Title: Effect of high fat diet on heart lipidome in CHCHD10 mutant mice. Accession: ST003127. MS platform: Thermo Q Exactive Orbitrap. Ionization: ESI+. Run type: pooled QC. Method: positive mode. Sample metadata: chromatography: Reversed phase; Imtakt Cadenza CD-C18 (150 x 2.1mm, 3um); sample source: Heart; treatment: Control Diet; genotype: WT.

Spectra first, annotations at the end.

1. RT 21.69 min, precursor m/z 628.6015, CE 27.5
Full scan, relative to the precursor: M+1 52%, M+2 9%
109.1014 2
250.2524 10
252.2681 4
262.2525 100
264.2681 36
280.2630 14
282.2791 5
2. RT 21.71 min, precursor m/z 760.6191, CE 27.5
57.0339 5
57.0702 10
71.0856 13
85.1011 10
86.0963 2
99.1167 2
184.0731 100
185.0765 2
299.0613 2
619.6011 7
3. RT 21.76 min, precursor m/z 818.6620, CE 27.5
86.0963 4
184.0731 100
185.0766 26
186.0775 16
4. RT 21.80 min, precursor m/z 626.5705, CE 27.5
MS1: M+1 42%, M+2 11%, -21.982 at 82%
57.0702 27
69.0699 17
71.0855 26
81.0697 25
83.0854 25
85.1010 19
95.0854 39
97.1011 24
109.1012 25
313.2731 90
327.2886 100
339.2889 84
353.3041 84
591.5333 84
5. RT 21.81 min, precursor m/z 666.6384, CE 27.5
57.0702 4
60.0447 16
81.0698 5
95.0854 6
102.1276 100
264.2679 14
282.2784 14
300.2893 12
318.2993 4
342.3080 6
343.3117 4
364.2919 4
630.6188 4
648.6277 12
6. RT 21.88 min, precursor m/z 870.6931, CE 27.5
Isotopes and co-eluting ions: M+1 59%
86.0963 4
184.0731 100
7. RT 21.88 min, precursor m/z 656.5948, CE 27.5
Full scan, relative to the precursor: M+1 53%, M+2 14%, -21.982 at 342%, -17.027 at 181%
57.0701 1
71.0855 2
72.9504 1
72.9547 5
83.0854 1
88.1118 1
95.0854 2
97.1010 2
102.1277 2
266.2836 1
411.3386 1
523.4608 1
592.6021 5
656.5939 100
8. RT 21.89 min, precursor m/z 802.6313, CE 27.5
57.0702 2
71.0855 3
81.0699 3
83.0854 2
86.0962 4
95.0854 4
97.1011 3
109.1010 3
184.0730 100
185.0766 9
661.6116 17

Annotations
1 (628.6015): Level 3: Cer 42:3;O2 | C42H79NO3 | [M+H-H2O]+.
Peaks: 282.2791: C18H36NO+; 280.2630: C18H34NO+; 264.2681: C18H34N+; 262.2525: C18H32N+; 250.2524: C17H32N+
2 (760.6191): Composition C43H87NO7P+; not identified further. Likely class: Glycerophospholipids.
Peaks: 619.6011: C41H79O3+; 85.1011: C6H13+; 71.0856: C5H11+; 57.0702: C4H9+; 57.0339: C3H5O+
3 (818.6620): Likely formula C46H92NO8P ([M+H]+, ion C46H93NO8P+). Likely class: Glycerophospholipids. Estimated probability 1.00.
4 (626.5705): Lipid: DG 35:1 (C38H72O5, [M+NH4]+). Only the total of carbons and double bonds is known.
Peaks: 591.5333: C38H71O4+ loss of H2O + NH3; 353.3041: C22H41O3+; 339.2889: C21H39O3+; 327.2886: C20H39O3+; 313.2731: C19H37O3+; 109.1012: C8H13+; 97.1011: C7H13+; 95.0854: C7H11+; 85.1010: C6H13+; 83.0854: C6H11+; 81.0697: C6H9+; 71.0855: C5H11+; 69.0699: C5H9+; 57.0702: C4H9+
5 (666.6384): Likely formula C42H83NO4 ([M+H]+, ion C42H84NO4+). Likely class: Sphingolipids. Estimated probability 0.96.
Peaks: 648.6277: C42H82NO3+ loss of H2O; 318.2993: C18H40NO3+; 300.2893: C18H38NO2+; 282.2784: C18H36NO+; 264.2679: C18H34N+; 102.1276: C6H16N+; 95.0854: C7H11+; 81.0698: C6H9+; 60.0447: C2H6NO+
6 (870.6931): Likely formula C50H96NO8P ([M+H]+, ion C50H97NO8P+). Likely class: Glycerophospholipids.
7 (656.5948): [M+Na]+ of Cer 41:2;O2, C41H79NO3. This ion alone may not settle the call. Estimated probability 0.92.
Peaks: 656.5939: C41H79NNaO3+ (precursor); 592.6021: C39H78NO2+ loss of C2HNaO; 266.2836: C18H36N+; 102.1277: C6H16N+; 97.1010: C7H13+; 95.0854: C7H11+; 88.1118: C5H14N+; 83.0854: C6H11+; 71.0855: C5H11+; 57.0701: C4H9+
8 (802.6313): Composition C45H89NO8P+; not identified further. Likely class: Glycerophospholipids. Estimated probability 0.99.
Peaks: 661.6116: C43H81O4+
